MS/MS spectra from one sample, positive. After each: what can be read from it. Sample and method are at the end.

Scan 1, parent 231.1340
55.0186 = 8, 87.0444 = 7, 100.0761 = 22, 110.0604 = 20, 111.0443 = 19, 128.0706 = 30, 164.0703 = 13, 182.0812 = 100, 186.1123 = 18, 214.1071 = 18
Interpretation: Ion formula C10H19N2O4+; adduct and structure open. Estimated probability 0.99. Retention time: 1.6 min.
Peaks:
  55.0186: C3H3O+
  87.0444: C4H7O2+
  100.0761: C5H10NO+
  110.0604: C6H8NO+
  111.0443: C6H7O2+
  128.0706: C6H10NO2+
  164.0703: C9H10NO2+
  182.0812: C9H12NO3+
  186.1123: C9H16NO3+
  214.1071: C10H16NO4+

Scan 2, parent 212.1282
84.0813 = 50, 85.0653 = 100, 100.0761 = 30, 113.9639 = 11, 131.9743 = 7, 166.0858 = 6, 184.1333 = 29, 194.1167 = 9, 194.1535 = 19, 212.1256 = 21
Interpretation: Ion formula C11H18NO3+; adduct and structure open. Estimated probability 1.00. Retention time: 1.7 min.
Peaks:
  84.0813: C5H10N+
  85.0653: C5H9O+
  100.0761: C5H10NO+
  166.0858: C9H12NO2+
  184.1333: C10H18NO2+

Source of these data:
Source given for the study: environmental samples
Acquired on: Q Exactive
Sample: setting: shipboard incubation experiment; method: LC-MS/MS positive mode, Q Exactive; material: seawater dissolved organic matter (PPL extract)
Project: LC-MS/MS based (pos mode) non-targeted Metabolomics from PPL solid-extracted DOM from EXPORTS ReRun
Tags: dom, EXPORTS, Marine Metabolomics
